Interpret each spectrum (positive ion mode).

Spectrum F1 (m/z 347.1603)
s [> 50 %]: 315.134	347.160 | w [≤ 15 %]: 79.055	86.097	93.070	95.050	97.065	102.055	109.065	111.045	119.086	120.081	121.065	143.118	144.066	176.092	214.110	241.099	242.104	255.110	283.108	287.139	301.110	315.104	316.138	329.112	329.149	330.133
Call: Ion formula C18H23N2O5+; adduct and structure open. Elutes at 240 s.
Peaks:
- 347.160 = C18H23N2O5+ (precursor)
- 330.133 = C18H20NO5+ (NH3 lost)
- 315.134 = C17H19N2O4+ (CH4O lost)
- 287.139 = C16H19N2O3+ (C2H4O2 lost)
- 283.108 = C16H15N2O3+ (C2H8O2 lost)
- 241.099 = C14H13N2O2+
- 86.097 = C5H12N+

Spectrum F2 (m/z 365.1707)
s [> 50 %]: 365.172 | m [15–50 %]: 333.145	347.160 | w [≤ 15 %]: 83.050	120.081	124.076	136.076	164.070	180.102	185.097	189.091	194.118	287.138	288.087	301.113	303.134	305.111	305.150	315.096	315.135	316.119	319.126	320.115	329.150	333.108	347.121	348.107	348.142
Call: Ion formula C18H25N2O6+; adduct and structure open. Elutes at 241 s.
Possible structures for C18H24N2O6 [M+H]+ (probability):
- COCCN1C(=O)C(c2ccc(OC)c(OC)c2)=C(N(C)CCO)C1=O 0.13
- not listed 0.87
Peaks:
- 365.172 = C18H25N2O6+ (precursor)
- 347.160 = C18H23N2O5+ (H2O lost)
- 333.145 = C17H21N2O5+ (CH4O lost)
- 329.150 = C18H21N2O4+ (2 H2O lost)
- 320.115 = C16H18NO6+ (C2H7N lost)
- 316.119 = C17H18NO5+ (CH7NO lost)
- 315.135 = C17H19N2O4+ (CH6O2 lost)
- 305.150 = C16H21N2O4+ (C2H4O2 lost)
- 303.134 = C16H19N2O4+ (C2H6O2 lost)
- 288.087 = C15H14NO5+ (C3H11NO lost)
- 287.138 = C13H21NO6+•
- 194.118 = C11H16NO2+
- 189.091 = C12H13O2+
- 185.097 = C13H13O+
- 180.102 = C10H14NO2+
- 164.070 = C9H10NO2+
- 136.076 = C8H10NO+
- 124.076 = C7H10NO+
- 120.081 = C8H10N+
- 83.050 = C5H7O+

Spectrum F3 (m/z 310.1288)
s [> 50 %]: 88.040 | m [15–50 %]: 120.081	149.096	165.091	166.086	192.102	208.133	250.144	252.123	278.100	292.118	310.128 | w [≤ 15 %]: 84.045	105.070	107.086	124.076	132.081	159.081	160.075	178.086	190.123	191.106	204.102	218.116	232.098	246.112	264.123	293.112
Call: Ion formula C15H20NO6+; adduct and structure open. Elutes at 236 s.
Peaks:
- 310.128 = C15H20NO6+ (precursor)
- 292.118 = C15H18NO5+ (H2O lost)
- 264.123 = C14H18NO4+ (CH2O2 lost)
- 252.123 = C13H18NO4+ (C2H2O2 lost)
- 246.112 = C14H16NO3+ (CH2O2 + H2O lost)
- 232.098 = C13H14NO3+ (C2H6O3 lost)
- 208.133 = C12H18NO2+
- 204.102 = C12H14NO2+
- 192.102 = C11H14NO2+
- 190.123 = C12H16NO+
- 178.086 = C10H12NO2+
- 166.086 = C9H12NO2+
- 165.091 = C10H13O2+
- 159.081 = C11H11O+
- 149.096 = C10H13O+
- 132.081 = C9H10N+
- 124.076 = C7H10NO+
- 120.081 = C8H10N+
- 107.086 = C8H11+
- 105.070 = C8H9+
- 88.040 = C3H6NO2+
- 84.045 = C4H6NO+

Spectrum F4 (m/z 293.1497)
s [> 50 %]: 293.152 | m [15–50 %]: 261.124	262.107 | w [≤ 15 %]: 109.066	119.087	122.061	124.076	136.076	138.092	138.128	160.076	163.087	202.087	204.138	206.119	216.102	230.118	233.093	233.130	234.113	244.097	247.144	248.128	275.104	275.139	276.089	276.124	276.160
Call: Ion formula C15H21N2O4+; adduct and structure open. Elutes at 248 s.
Peaks:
- 293.152 = C15H21N2O4+ (precursor)
- 276.124 = C15H18NO4+ (NH3 lost)
- 275.139 = C15H19N2O3+ (H2O lost)
- 262.107 = C14H16NO4+ (CH5N lost)
- 261.124 = C14H17N2O3+ (CH4O lost)
- 248.128 = C14H18NO3+ (CH3NO lost)
- 247.144 = C14H19N2O2+ (CH2O2 lost)
- 244.097 = C14H14NO3+ (CH7NO lost)
- 234.113 = C13H16NO3+ (C2H5NO lost)
- 233.130 = C13H17N2O2+ (C2H4O2 lost)
- 233.093 = C12H13N2O3+ (C3H8O lost)
- 230.118 = C14H16NO2+ (CH5NO2 lost)
- 216.102 = C13H14NO2+ (C2H7NO2 lost)
- 206.119 = C12H16NO2+ (C3H5NO2 lost)
- 202.087 = C12H12NO2+ (C3H9NO2 lost)
- 163.087 = C9H11N2O+
- 160.076 = C10H10NO+
- 138.128 = C9H16N+
- 138.092 = C8H12NO+
- 136.076 = C8H10NO+
- 124.076 = C7H10NO+
- 122.061 = C7H8NO+
- 119.087 = C9H11+
- 109.066 = C7H9O+

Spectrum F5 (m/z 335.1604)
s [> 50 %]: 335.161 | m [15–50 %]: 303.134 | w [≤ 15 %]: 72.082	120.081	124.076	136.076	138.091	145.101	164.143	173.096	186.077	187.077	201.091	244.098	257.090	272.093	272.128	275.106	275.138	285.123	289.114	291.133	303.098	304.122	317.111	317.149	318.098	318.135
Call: Ion formula C17H23N2O5+; adduct and structure open. Elutes at 239 s.
Peaks:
- 335.161 = C17H23N2O5+ (precursor)
- 318.135 = C17H20NO5+ (NH3 lost)
- 303.134 = C16H19N2O4+ (CH4O lost)
- 272.128 = C16H18NO3+ (CH5NO2 lost)
- 272.093 = C15H14NO4+ (C2H9NO lost)
- 244.098 = C14H14NO3+ (C3H9NO2 lost)
- 201.091 = C13H13O2+
- 187.077 = C12H11O2+
- 186.077 = C8H12NO4+
- 173.096 = C12H13O+
- 164.143 = C11H18N+
- 145.101 = C11H13+
- 138.091 = C8H12NO+
- 136.076 = C8H10NO+
- 124.076 = C7H10NO+
- 120.081 = C8H10N+
- 72.082 = C4H10N+

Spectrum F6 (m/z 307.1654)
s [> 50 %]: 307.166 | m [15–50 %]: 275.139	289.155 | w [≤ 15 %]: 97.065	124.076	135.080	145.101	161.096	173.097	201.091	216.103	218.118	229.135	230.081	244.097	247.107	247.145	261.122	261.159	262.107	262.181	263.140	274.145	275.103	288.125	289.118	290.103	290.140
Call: Ion formula C16H23N2O4+; adduct and structure open. Elutes at 241 s.
Peaks:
- 307.166 = C16H23N2O4+ (precursor)
- 290.140 = C16H20NO4+ (NH3 lost)
- 289.155 = C16H21N2O3+ (H2O lost)
- 275.139 = C15H19N2O3+ (CH4O lost)
- 263.140 = C14H19N2O3+ (C2H4O lost)
- 247.145 = C14H19N2O2+ (C2H4O2 lost)
- 247.107 = C13H15N2O3+ (C3H8O lost)
- 244.097 = C14H14NO3+ (C2H9NO lost)
- 230.081 = C13H12NO3+ (C3H11NO lost)
- 229.135 = C14H17N2O+ (C2H6O3 lost)
- 218.118 = C13H16NO2+ (C3H7NO2 lost)
- 216.103 = C13H14NO2+ (C3H9NO2 lost)
- 173.097 = C12H13O+
- 161.096 = C11H13O+
- 145.101 = C11H13+
- 135.080 = C9H11O+
- 124.076 = C7H10NO+
- 97.065 = C6H9O+

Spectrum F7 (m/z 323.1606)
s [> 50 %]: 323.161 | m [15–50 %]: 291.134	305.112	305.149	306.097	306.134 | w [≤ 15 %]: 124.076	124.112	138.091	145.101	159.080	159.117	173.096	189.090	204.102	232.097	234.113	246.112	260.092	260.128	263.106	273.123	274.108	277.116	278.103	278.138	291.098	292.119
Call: Ion formula C16H23N2O5+; adduct and structure open. Elutes at 248 s.
Peaks:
- 323.161 = C16H23N2O5+ (precursor)
- 306.134 = C16H20NO5+ (NH3 lost)
- 305.149 = C16H21N2O4+ (H2O lost)
- 292.119 = C15H18NO5+ (CH5N lost)
- 291.134 = C15H19N2O4+ (CH4O lost)
- 278.138 = C15H20NO4+ (CH3NO lost)
- 278.103 = C14H16NO5+ (C2H7N lost)
- 274.108 = C15H16NO4+ (CH7NO lost)
- 273.123 = C15H17N2O3+ (CH6O2 lost)
- 260.128 = C15H18NO3+ (CH5NO2 lost)
- 260.092 = C14H14NO4+ (C2H9NO lost)
- 234.113 = C13H16NO3+ (C3H7NO2 lost)
- 232.097 = C13H14NO3+ (C3H9NO2 lost)
- 204.102 = C12H14NO2+
- 173.096 = C12H13O+
- 159.117 = C12H15+
- 159.080 = C11H11O+
- 145.101 = C11H13+
- 138.091 = C8H12NO+
- 124.112 = C8H14N+
- 124.076 = C7H10NO+

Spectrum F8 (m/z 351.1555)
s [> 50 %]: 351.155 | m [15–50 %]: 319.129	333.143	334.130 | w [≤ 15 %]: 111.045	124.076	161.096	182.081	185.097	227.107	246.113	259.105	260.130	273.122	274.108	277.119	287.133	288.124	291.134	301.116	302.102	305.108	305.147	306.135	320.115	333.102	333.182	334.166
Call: Ion formula C17H23N2O6+; adduct and structure open. Elutes at 251 s.
Peaks:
- 351.155 = C17H23N2O6+ (precursor)
- 334.130 = C17H20NO6+ (NH3 lost)
- 319.129 = C16H19N2O5+ (CH4O lost)
- 306.135 = C16H20NO5+ (CH3NO lost)
- 302.102 = C16H16NO5+ (CH7NO lost)
- 288.124 = C16H18NO4+ (CH5NO2 lost)
- 277.119 = C14H17N2O4+ (C3H6O2 lost)
- 274.108 = C15H16NO4+ (C2H7NO2 lost)
- 273.122 = C12H19NO6+•
- 259.105 = C11H17NO6+•
- 246.113 = C14H16NO3+
- 227.107 = C15H15O2+
- 185.097 = C13H13O+
- 182.081 = C9H12NO3+
- 161.096 = C11H13O+
- 124.076 = C7H10NO+
- 111.045 = C6H7O2+

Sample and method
Listed for the study as a whole: Synechococcus, environmental samples
Instrument: Q Exactive
Sample: method: Pos mode, MS2
Project: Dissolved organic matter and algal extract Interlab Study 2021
Tags: Marine water, Phytoplankton
